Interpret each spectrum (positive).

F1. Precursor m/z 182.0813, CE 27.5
91.055 38 C7H7+ (C2H5NO3 lost)
95.050 74 C6H7O+ (C3H5NO2 lost)
108.081 30 C7H10N+ (C2H2O3 lost)
111.044 38 C6H7O2+ (C3H5NO lost)
118.065 27 C8H8N+ (CH2O2 + H2O lost)
119.049 35 C8H7O+ (CH5NO2 lost)
123.044 96 C7H7O2+ (C2H5NO lost)
136.076 77 C8H10NO+ (CH2O2 lost)
137.060 57 C8H9O2+ (CH3NO lost)
146.060 36 C9H8NO+ (2 H2O lost)
147.044 42 C9H7O2+ (H2O + NH3 lost)
164.071 100 C9H10NO2+ (H2O lost)
165.055 36 C9H9O3+ (NH3 lost)
182.081 52 C9H12NO3+ (precursor)
What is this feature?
Best ion formula, uncertain: C9H12NO3+.

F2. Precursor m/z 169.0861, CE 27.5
67.055 11 C5H7+
68.998 15 C3HO2+
81.034 21 C5H5O+ (C4H8O2 lost)
81.071 19 C6H9+ (C3H4O3 lost)
95.086 20 C7H11+ (C2H2O3 lost)
109.029 47 C6H5O2+ (C3H8O lost)
111.008 20 C5H3O3+ (C4H10 lost)
111.092 12
123.081 23 C8H11O+ (CH2O2 lost)
126.031 36 C6H6O3+•
127.039 88 C6H7O3+ (C3H6 lost)
141.055 100 C7H9O3+ (C2H4 lost)
151.076 16 C9H11O2+ (H2O lost)
169.087 40 C9H13O3+ (precursor)
Which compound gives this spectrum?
The ion is C9H13O3+.

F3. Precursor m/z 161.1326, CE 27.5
55.055 6 C4H7+
79.055 4
91.055 8 C7H7+ (C5H10 lost)
103.055 3
105.070 30 C8H9+ (C4H8 lost)
115.055 4
119.086 100 C9H11+ (C3H6 lost)
120.089 3
133.065 11
133.101 21 C10H13+ (C2H4 lost)
161.133 20 C12H17+ (precursor)
What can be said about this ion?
The ion is C12H17+.

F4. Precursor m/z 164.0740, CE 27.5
56.050 67 C3H6N+
74.024 21 C2H4NO2+ (C4H10S lost)
74.061 26 C3H8NO+ (C3H6OS lost)
84.045 9 C4H6NO+ (C2H8OS lost)
100.025 3
101.009 4
102.055 100 C4H8NO2+ (C2H6S lost)
119.019 16
137.030 5
142.035 10
Best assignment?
[M]+ of S-methylmethionine (C6H14NO2S); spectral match. C(N)(CC[S+](C)C)C(=O)O.

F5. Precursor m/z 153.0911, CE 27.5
65.039 6 C5H5+ (C4H8O2 lost)
67.055 8 C5H7+ (C4H6O2 lost)
79.055 5 C6H7+ (C3H6O2 lost)
81.071 5 C6H9+ (C3H4O2 lost)
93.071 4 C7H9+ (C2H4O2 lost)
95.050 100 C6H7O+ (C3H6O lost)
107.086 9 C8H11+ (CH2O2 lost)
109.065 4 C7H9O+ (C2H4O lost)
111.044 12 C6H7O2+ (C3H6 lost)
111.081 5 C7H11O+ (C2H2O lost)
125.060 6 C7H9O2+ (C2H4 lost)
153.091 5 C9H13O2+ (precursor)
What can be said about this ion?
The ion is C9H13O2+.
Possible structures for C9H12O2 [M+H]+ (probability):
  4-(5-methyl-2-furanyl)-2-butanone, CC(=O)CCc1ccc(C)o1 0.09
  4-(2'-furyl-5'-methyl)-butan-2-one, CC(=O)CCCc1ccco1 0.06
  something else 0.85

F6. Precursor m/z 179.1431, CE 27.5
55.055 29 C4H7+
67.055 100 C5H7+
79.055 63 C6H7+
81.071 89 C6H9+ (C6H10O lost)
83.050 33 C5H7O+ (C7H12 lost)
91.055 52 C7H7+ (C5H12O lost)
93.070 44 C7H9+ (C5H10O lost)
95.086 73 C7H11+ (C5H8O lost)
97.065 36 C6H9O+ (C6H10 lost)
105.070 24 C8H9+ (C4H10O lost)
119.086 32 C9H11+ (C3H8O lost)
133.101 22 C10H13+ (C2H6O lost)
161.133 20 C12H17+ (H2O lost)
179.143 65 C12H19O+ (precursor)
Identity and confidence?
The ion is C12H19O+.

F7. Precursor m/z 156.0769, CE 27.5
70.066 5
83.061 9 C4H7N2+ (C2H3NO2 lost)
93.045 6 C5H5N2+ (CH5NO2 lost)
95.061 7 C5H7N2+ (CH3NO2 lost)
110.072 100 C5H8N3+ histidine immonium
119.019 4
156.077 12 C6H10N3O2+ (precursor)
Annotation?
[M+H]+ of histidine (C6H9N3O2); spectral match. NC(Cc1cnc[nH]1)C(=O)O.

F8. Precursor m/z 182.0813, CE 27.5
67.055 14 C5H7+
79.055 21 C6H7+
81.071 29 C6H9+
95.050 10 C6H7O+ (C3H5NO2 lost)
98.976 7
108.081 46 C7H10N+ (C2H2O3 lost)
116.986 7
125.060 23 C7H9O2+ (C2H3NO lost)
126.055 25 C6H8NO2+ (C3H4O lost)
126.092 15 C7H12NO+ (C2O2 lost)
136.076 69 C8H10NO+ (CH2O2 lost)
154.086 24 C8H12NO2+ (CO lost)
164.071 73 C9H10NO2+ (H2O lost)
182.081 100 C9H12NO3+ (precursor)
Annotation?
Likely formula C9H11NO3 ([M+H]+, ion C9H12NO3+).

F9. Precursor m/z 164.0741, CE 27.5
56.050 62 C3H6N+
74.024 21 C2H4NO2+ (C4H10S lost)
74.061 25 C3H8NO+ (C3H6OS lost)
84.045 8 C4H6NO+ (C2H8OS lost)
102.055 100 C4H8NO2+ (C2H6S lost)
119.019 8
142.035 7
160.046 3
What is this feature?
Putatively S-methylmethionine (C6H14NO2S, [M]+): NC(CC[S+](C)C)C(=O)O.

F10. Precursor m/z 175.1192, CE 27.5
60.057 42
70.066 100 C4H8N+
72.082 5 C4H10N+
112.087 4 C5H10N3+ (CH5NO2 lost)
116.071 33 C5H10NO2+ (CH5N3 lost)
130.098 14 C5H12N3O+ (CH3NO lost)
158.093 10 C6H12N3O2+ (NH3 lost)
175.119 36 C6H15N4O2+ (precursor)
What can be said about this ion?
[M+H]+ of Arginine (C6H14N4O2); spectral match. C(=O)(O)C(N)CCCNC(=N)N.

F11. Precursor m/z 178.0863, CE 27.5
91.055 7 C7H7+ (C3H5NO2 lost)
118.066 8 C8H8N+ (C2H4O2 lost)
119.050 6 C8H7O+ (C2H5NO lost)
132.045 22 C8H6NO+ (C2H6O lost)
132.081 35 C9H10N+ (CH2O2 lost)
136.076 11 C8H10NO+ (C2H2O lost)
137.023 15
142.065 9 C10H8N+ (2 H2O lost)
144.036 5
146.037 6
151.076 5 C9H11O2+ (HCN lost)
160.076 100 C10H10NO+ (H2O lost)
163.027 18
178.086 22 C10H12NO2+ (precursor)
Best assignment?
The ion is C10H12NO2+.
Possible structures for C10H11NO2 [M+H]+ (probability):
  5-Hydroxytryptophol, OCCc1c[nH]c2ccc(O)cc12 0.11
  2-(1H-indol-3-yl)ethane-1,1-diol, OC(O)Cc1c[nH]c2ccccc12 0.04
  something else 0.85

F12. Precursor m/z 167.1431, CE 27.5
55.055 100 C4H7+
67.055 18 C5H7+
69.034 21 C4H5O+ (C7H14 lost)
69.071 13 C5H9+ (C6H10O lost)
81.071 16 C6H9+ (C5H10O lost)
83.050 87 C5H7O+ (C6H12 lost)
83.086 49 C6H11+ (C5H8O lost)
97.102 16 C7H13+ (C4H6O lost)
107.086 23 C8H11+ (C3H8O lost)
109.102 27 C8H13+ (C3H6O lost)
111.081 34 C7H11O+ (C4H8 lost)
121.101 19 C9H13+ (C2H6O lost)
125.096 16 C8H13O+ (C3H6 lost)
167.143 60 C11H19O+ (precursor)
What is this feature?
Likely formula C11H18O ([M+H]+, ion C11H19O+).

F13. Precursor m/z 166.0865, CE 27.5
91.055 3
93.071 6 C7H9+ (C2H3NO2 lost)
95.050 5 C6H7O+ (C3H5NO lost)
103.055 7 C8H7+ (CH5NO2 lost)
107.050 4 C7H7O+ (C2H5NO lost)
120.081 11 C8H10N+ (CH2O2 lost)
121.065 25 C8H9O+ (CH3NO lost)
122.060 7 C7H8NO+ (C2H4O lost)
131.049 4 C9H7O+ (H2O + NH3 lost)
133.052 35 C8H7NO+•
143.036 4
148.076 100 C9H10NO+ (H2O lost)
149.060 27 C9H9O2+ (NH3 lost)
166.086 11 C9H12NO2+ (precursor)
Identity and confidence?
Likely formula C9H11NO2 ([M+H]+, ion C9H12NO2+).

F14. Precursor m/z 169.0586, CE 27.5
99.110 5
111.044 5
124.037 10 C4H7NNaO2+ (CH3NO lost)
126.032 11
141.055 23
151.048 100 C5H8N2NaO2+ (H2O lost)
152.032 47 C5H7NNaO3+ (NH3 lost)
169.059 12 C5H10N2NaO3+ (precursor)
What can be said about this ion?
[M+Na]+ of C5H10N2O3: Glutamine, NC(=O)CCC(N)C(=O)O.
Possible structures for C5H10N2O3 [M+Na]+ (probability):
  Glutamine, NC(=O)CCC(N)C(=O)O 0.92
  something else 0.08

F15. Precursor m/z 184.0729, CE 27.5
60.082 16 C3H10N+ protonated trimethylamine
71.074 8
86.097 80 C5H12N+ (H3PO4 lost)
98.985 12 H4O4P+ (C5H11N lost)
101.950 3
104.107 3 C5H14NO+ choline
125.000 62 C2H6O4P+ (C3H9N lost)
184.074 100 C5H15NO4P+ (precursor)
What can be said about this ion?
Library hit: Phosphocholine; C5H15NO4P; [M]+; C[N+](C)(C)CCOP(=O)(O)O.

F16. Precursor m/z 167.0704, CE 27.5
78.047 10 C6H6+•
79.055 5 C6H7+ (C3H4O3 lost)
95.050 4 C6H7O+ (C3H4O2 lost)
106.042 4 C7H6O+•
107.086 4
109.076 4
121.029 19 C7H5O2+ (C2H6O lost)
123.044 21 C7H7O2+ (C2H4O lost)
124.052 6 C7H8O2+•
149.060 6 C9H9O2+ (H2O lost)
150.103 5
151.039 5 C8H7O3+ (CH4 lost)
152.047 5 C8H8O3+•
167.070 100 C9H11O3+ (precursor)
Which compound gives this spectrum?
The ion is C9H11O3+.

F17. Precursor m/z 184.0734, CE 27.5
60.082 14 C3H10N+ protonated trimethylamine
71.074 8
86.097 74 C5H12N+ (H3PO4 lost)
98.985 12 H4O4P+ (C5H11N lost)
101.950 12
104.107 5 C5H14NO+ choline
119.961 8
125.000 57 C2H6O4P+ (C3H9N lost)
137.971 11
138.990 5
155.982 6
156.138 4
160.987 5
184.074 100 C5H15NO4P+ (precursor)
What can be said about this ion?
[M]+ of C5H15NO4P: Phosphocholine, C[N+](C)(C)CCOP(=O)([O-])O.
Possible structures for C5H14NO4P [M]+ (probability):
  Phosphocholine, C[N+](C)(C)CCOP(=O)([O-])O 0.95
  something else 0.05

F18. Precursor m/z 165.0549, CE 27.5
83.061 4
91.055 24 C7H7+ (C2H2O3 lost)
95.050 4
119.019 27
119.049 44 C8H7O+ (CH2O2 lost)
119.086 3
123.045 3
124.087 4
137.030 15
137.060 17 C8H9O2+ (CO lost)
142.035 23
147.044 100 C9H7O2+ (H2O lost)
160.046 11
165.055 9 C9H9O3+ (precursor)
What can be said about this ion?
The ion is C9H9O3+. Class: Cinnamic acids and derivatives.

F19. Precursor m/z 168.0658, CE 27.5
81.034 14 C5H5O+ (C3H5NO2 lost)
108.045 8 C6H6NO+ (C2H4O2 lost)
109.029 27 C6H5O2+ (C2H5NO lost)
109.077 14
111.044 10 C6H7O2+ (C2H3NO lost)
124.040 8 C6H6NO2+ (C2H4O lost)
126.031 11 C6H6O3+•
126.055 11 C6H8NO2+ (C2H2O lost)
136.039 52 C7H6NO2+ (CH4O lost)
141.055 31 C7H9O3+ (HCN lost)
150.055 9 C8H8NO2+ (H2O lost)
151.087 11
154.050 67 C7H8NO3+ (CH2 lost)
168.065 100 C8H10NO3+ (precursor)
What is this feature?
The ion is C8H10NO3+.

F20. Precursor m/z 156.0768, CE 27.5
83.061 8 C4H7N2+ (C2H3NO2 lost)
93.045 6 C5H5N2+ (CH5NO2 lost)
95.061 7 C5H7N2+ (CH3NO2 lost)
110.072 100 C5H8N3+ histidine immonium
156.077 13 C6H10N3O2+ (precursor)
Best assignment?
Level 2: histidine | C6H9N3O2 | [M+H]+ | NC(Cc1cnc[nH]1)C(=O)O.

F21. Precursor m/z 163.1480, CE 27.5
69.071 19 C5H9+ (C7H10 lost)
79.055 19 C6H7+ (C6H12 lost)
89.039 17
93.070 22 C7H9+ (C5H10 lost)
100.025 14
103.055 30
105.070 15 C8H9+ (C4H10 lost)
107.086 65 C8H11+ (C4H8 lost)
118.035 14
121.101 100 C9H13+ (C3H6 lost)
131.049 39
135.044 40
135.117 22 C10H15+ (C2H4 lost)
163.148 32 C12H19+ (precursor)
Identity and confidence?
The ion is C12H19+.

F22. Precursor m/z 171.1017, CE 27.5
55.019 9 C3H3O+
55.055 100 C4H7+
67.055 13 C5H7+
69.034 8 C4H5O+
69.071 14 C5H9+
72.045 14
79.055 15 C6H7+ (C3H8O3 lost)
81.071 18 C6H9+ (C3H6O3 lost)
83.050 6 C5H7O+ (C4H8O2 lost)
83.086 49 C6H11+ (C3H4O3 lost)
89.072 10
97.102 61 C7H13+ (C2H2O3 lost)
107.086 15 C8H11+ (CH2O2 + H2O lost)
125.096 16 C8H13O+ (CH2O2 lost)
Identity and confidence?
The ion is C9H15O3+.

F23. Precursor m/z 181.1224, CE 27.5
57.071 29 C4H9+
83.050 56 C5H7O+ (C6H10O lost)
95.050 19 C6H7O+ (C5H10O lost)
97.065 32 C6H9O+ (C5H8O lost)
98.976 22
116.986 35
121.102 13 C9H13+ (C2H4O2 lost)
125.060 87 C7H9O2+ (C4H8 lost)
134.997 52
145.101 11 C11H13+ (2 H2O lost)
153.007 12
158.013 20
163.112 100 C11H15O+ (H2O lost)
181.122 40 C11H17O2+ (precursor)
Which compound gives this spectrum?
Likely formula C11H16O2 ([M+H]+, ion C11H17O2+).

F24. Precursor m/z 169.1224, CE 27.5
55.055 16 C4H7+
67.055 63 C5H7+
69.071 30 C5H9+
71.050 24 C4H7O+ (C6H10O lost)
79.055 18 C6H7+ (C4H10O2 lost)
81.071 58 C6H9+ (C4H8O2 lost)
83.050 17 C5H7O+ (C5H10O lost)
105.070 31 C8H9+ (C2H8O2 lost)
107.086 35 C8H11+ (C2H6O2 lost)
109.029 32
109.102 100 C8H13+ (C2H4O2 lost)
126.031 32
133.101 29 C10H13+ (2 H2O lost)
141.055 92
What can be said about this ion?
The ion is C10H17O2+.

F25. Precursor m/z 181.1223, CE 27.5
57.071 29 C4H9+
79.055 10 C6H7+
83.050 55 C5H7O+ (C6H10O lost)
95.050 19 C6H7O+ (C5H10O lost)
97.065 31 C6H9O+ (C5H8O lost)
98.976 22
107.086 9 C8H11+ (C3H6O2 lost)
116.986 29
121.102 10 C9H13+ (C2H4O2 lost)
125.060 93 C7H9O2+ (C4H8 lost)
134.997 30
145.101 9 C11H13+ (2 H2O lost)
163.112 100 C11H15O+ (H2O lost)
181.122 42 C11H17O2+ (precursor)
What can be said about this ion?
The ion is C11H17O2+.

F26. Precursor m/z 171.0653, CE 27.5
55.055 4 C4H7+
65.039 21 C5H5+
68.998 7 C3HO2+
72.045 4
81.034 3
83.050 10 C5H7O+ (C3H4O3 lost)
93.034 5 C6H5O+ (C2H6O3 lost)
111.044 77 C6H7O2+ (C2H4O2 lost)
121.040 5
139.039 100 C7H7O3+ (CH4O lost)
171.066 8 C8H11O4+ (precursor)
Identity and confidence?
Likely formula C8H10O4 ([M+H]+, ion C8H11O4+).

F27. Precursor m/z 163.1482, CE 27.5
69.071 19 C5H9+ (C7H10 lost)
79.055 24 C6H7+ (C6H12 lost)
81.071 39 C6H9+ (C6H10 lost)
89.039 21
93.070 36 C7H9+ (C5H10 lost)
95.086 27 C7H11+ (C5H8 lost)
103.055 33
107.086 100 C8H11+ (C4H8 lost)
117.034 18
121.101 34 C9H13+ (C3H6 lost)
131.049 43
135.044 42
145.029 17
163.148 77 C12H19+ (precursor)
Identity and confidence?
The ion is C12H19+.

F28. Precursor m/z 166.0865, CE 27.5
103.055 7 C8H7+ (CH5NO2 lost)
120.081 100 C8H10N+ (CH2O2 lost)
Which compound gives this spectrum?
The ion is C9H12NO2+.

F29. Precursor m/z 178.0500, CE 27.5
70.066 2
78.047 2
81.034 1
124.052 16 C7H8O2+•
137.024 45 C7H5O3+ (C2H3N lost)
151.039 2
163.027 49 C8H5NO3+•
178.050 100 C9H8NO3+ (precursor)
Identity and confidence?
The ion is C9H8NO3+.

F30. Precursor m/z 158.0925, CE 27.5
56.966 6
70.041 9
70.066 61 C4H8N+ (C2H4N2O2 lost)
71.050 9 C4H7O+ (C2H5N3O lost)
98.061 5 C5H8NO+ (CH4N2O lost)
98.976 7
112.087 53 C5H10N3+ (CH2O2 lost)
116.071 17 C5H10NO2+ (CH2N2 lost)
116.986 7
134.997 4
135.031 5
141.066 4 C6H9N2O2+ (NH3 lost)
144.036 6
158.093 100 C6H12N3O2+ (precursor)
Best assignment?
Likely formula C6H11N3O2 ([M+H]+, ion C6H12N3O2+).
Possible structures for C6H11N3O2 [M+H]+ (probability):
  2-amino-5-(cyanoamino)pentanoic acid, N#CNCCCC(N)C(=O)O 0.30
  NC1=NCCCC(C(=O)O)N1 0.23
  2-amino-2-(propyliminomethylimino)acetic acid, CCCN=CN=C(N)C(=O)O 0.04
  something else 0.43

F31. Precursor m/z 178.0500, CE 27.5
70.066 2
70.070 2
78.047 2
95.050 1
124.052 15 C7H8O2+•
137.024 45 C7H5O3+ (C2H3N lost)
151.039 2
163.027 47 C8H5NO3+•
178.050 100 C9H8NO3+ (precursor)
Which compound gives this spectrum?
The ion is C9H8NO3+.

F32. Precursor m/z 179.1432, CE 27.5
55.055 26 C4H7+
67.055 100 C5H7+
79.055 69 C6H7+
81.071 99 C6H9+ (C6H10O lost)
83.050 37 C5H7O+ (C7H12 lost)
91.055 54 C7H7+ (C5H12O lost)
93.071 44 C7H9+ (C5H10O lost)
95.086 72 C7H11+ (C5H8O lost)
97.065 34 C6H9O+ (C6H10 lost)
105.070 28 C8H9+ (C4H10O lost)
119.086 35 C9H11+ (C3H8O lost)
133.101 23 C10H13+ (C2H6O lost)
161.133 20 C12H17+ (H2O lost)
179.143 80 C12H19O+ (precursor)
Identity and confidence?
The ion is C12H19O+.

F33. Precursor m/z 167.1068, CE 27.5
67.055 6 C5H7+
79.055 18 C6H7+ (C4H8O2 lost)
81.071 29 C6H9+ (C4H6O2 lost)
91.055 6 C7H7+ (C3H8O2 lost)
93.071 46 C7H9+ (C3H6O2 lost)
95.086 12 C7H11+ (C3H4O2 lost)
105.070 9 C8H9+ (C2H6O2 lost)
107.086 9 C8H11+ (C2H4O2 lost)
121.101 100 C9H13+ (CH2O2 lost)
123.117 11 C9H15+ (CO2 lost)
125.060 9 C7H9O2+ (C3H6 lost)
139.112 11 C9H15O+ (CO lost)
149.096 13 C10H13O+ (H2O lost)
167.107 16 C10H15O2+ (precursor)
What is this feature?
Likely formula C10H14O2 ([M+H]+, ion C10H15O2+).
Possible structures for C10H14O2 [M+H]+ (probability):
  Nepetalactone, CC1=COC(=O)C2C(C)CCC12 0.08
  3-propan-2-ylidene-5-prop-1-en-2-yloxolan-2-one, C=C(C)C1CC(=C(C)C)C(=O)O1 0.08
  Mintlactone, CC1=C2CCC(C)CC2OC1=O 0.04
  2,4-dimethyl-3-(2-methylprop-1-enyl)-2H-furan-5-one, CC(C)=CC1=C(C)C(=O)OC1C 0.04
  something else 0.76

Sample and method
Source given for the study: Macadamia ternifolia
Acquired on: Q Exactive
Study: Reference metabolome of Macadamia ternifolia, several tissues, redundant spectra removed
